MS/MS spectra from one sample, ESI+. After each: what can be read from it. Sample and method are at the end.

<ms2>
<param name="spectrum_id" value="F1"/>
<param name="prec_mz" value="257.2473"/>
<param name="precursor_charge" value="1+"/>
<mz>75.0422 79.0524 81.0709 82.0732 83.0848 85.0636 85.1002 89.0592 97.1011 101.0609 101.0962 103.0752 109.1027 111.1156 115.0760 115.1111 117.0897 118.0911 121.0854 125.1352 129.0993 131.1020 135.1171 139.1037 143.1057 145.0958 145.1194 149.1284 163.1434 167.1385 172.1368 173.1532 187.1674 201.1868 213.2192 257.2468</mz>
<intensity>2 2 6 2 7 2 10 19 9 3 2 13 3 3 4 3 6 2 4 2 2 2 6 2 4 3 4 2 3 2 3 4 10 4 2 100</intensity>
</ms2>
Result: Ion formula C16H33O2+; adduct and structure open. Observed at 387 s.
Structure candidates for C16H32O2 [M+H]+, most likely first: Methyl pentadecanoate, CCCCCCCCCCCCCCC(=O)OC: 0.46; Tetradecyl acetate, CCCCCCCCCCCCCCOC(C)=O: 0.04; none of these: 0.50

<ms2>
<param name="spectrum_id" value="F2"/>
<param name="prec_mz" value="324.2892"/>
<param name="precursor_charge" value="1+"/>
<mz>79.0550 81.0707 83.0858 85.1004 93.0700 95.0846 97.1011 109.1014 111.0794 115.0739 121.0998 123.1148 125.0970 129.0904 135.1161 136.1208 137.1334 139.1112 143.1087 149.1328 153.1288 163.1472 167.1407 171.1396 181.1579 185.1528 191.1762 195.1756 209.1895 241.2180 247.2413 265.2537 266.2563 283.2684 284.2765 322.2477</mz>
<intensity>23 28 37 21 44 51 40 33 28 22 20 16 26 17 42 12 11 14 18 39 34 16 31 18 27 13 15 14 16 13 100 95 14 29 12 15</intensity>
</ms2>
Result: Ion formula C20H38NO2+; adduct and structure open. Observed at 395 s.

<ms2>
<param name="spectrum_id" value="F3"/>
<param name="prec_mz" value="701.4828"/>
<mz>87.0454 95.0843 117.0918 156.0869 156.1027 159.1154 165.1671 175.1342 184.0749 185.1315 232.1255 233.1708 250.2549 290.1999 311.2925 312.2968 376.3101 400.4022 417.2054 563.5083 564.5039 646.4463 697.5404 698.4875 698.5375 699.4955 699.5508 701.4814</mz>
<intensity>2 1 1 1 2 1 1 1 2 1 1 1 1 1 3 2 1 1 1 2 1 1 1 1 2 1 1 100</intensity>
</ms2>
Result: Not annotated. Observed at 402 s.

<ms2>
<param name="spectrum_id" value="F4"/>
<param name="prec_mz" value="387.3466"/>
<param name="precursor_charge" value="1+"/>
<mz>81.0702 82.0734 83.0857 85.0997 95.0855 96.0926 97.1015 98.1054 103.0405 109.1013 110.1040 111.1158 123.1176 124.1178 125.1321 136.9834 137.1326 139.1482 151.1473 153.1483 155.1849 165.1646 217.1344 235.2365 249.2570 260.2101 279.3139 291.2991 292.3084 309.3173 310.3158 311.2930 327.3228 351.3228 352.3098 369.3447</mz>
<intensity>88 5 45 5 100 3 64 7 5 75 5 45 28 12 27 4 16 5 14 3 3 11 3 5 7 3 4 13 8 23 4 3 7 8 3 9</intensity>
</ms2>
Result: Likely formula C23H46O4 ([M+H]+, ion C23H47O4+). Likely class: Fatty Acyls. Observed at 411 s.
Structure candidates for C23H46O4 [M+H]+, most likely first: CCCCCCCCCCCCCCCCCC(O)CC(O)COC(C)=O (in silico): 0.19; none of these: 0.81

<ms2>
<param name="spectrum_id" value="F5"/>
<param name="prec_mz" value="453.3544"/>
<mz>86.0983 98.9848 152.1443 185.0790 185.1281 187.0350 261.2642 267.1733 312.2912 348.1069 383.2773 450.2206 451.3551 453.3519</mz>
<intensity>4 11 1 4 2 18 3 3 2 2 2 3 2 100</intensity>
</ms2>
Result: Unassigned. Observed at 449 s.

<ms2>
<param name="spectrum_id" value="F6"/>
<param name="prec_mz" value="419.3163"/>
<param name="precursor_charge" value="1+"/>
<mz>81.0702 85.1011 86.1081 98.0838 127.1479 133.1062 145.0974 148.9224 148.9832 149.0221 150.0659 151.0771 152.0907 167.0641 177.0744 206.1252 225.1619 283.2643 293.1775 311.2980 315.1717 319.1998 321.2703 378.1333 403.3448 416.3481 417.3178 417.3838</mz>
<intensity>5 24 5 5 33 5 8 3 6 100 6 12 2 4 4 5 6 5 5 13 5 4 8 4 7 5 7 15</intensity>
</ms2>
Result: Ion formula C26H43O4+; adduct and structure open. Likely class: Benzene and substituted derivatives. Observed at 465 s.
Structure candidates for C26H42O4 [M+H]+, most likely first: Diisononyl phthalate, CC(C)CCCCCCOC(=O)c1ccccc1C(=O)OCCCCCCC(C)C: 0.26; Dinonyl phthalate, CCCCCCCCCOC(=O)c1ccccc1C(=O)OCCCCCCCCC: 0.03; none of these: 0.71

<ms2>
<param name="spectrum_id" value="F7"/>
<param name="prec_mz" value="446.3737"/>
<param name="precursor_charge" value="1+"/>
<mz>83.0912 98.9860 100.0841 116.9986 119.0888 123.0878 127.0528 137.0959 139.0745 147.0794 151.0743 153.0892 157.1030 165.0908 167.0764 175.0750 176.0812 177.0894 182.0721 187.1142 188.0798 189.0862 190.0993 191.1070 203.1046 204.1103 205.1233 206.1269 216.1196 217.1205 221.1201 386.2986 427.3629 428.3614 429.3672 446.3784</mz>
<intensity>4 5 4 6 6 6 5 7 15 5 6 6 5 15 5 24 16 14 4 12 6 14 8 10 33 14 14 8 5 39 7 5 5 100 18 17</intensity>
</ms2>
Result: Level 4: C27H47N3O2 | [M+H]+. Observed at 506 s.

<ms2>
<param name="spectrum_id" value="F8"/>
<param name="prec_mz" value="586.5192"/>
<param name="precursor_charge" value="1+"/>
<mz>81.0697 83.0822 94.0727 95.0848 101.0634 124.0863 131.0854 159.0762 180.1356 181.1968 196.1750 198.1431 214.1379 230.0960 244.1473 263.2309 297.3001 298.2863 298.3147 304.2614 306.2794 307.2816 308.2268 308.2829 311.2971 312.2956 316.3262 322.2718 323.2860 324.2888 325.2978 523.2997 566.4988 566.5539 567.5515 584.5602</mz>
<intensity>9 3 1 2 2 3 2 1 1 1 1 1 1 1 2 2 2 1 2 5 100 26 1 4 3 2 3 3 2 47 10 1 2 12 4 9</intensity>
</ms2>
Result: Likely formula C38H67NO3 ([M+H]+, ion C38H68NO3+). Likely class: Fatty Acyls. Observed at 531 s.
Structure candidates for C38H67NO3 [M+H]+, most likely first: CCCCCC=CCC=CCCCCCCCC(=O)NCCOC(=O)CCCCCCCC=CCC=CCCCCC (in silico): 0.18; CCCCCC=CCC=CCCCCCCCC(=O)N(CCO)C(=O)CCCCCCCC=CCC=CCCCCC: 0.04; none of these: 0.78

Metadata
Organism: Homo sapiens
MS platform: maXis
Extract: 90% ethanol
Material: feces (swab extract)
Dataset: AMG 500 09202016
Accession: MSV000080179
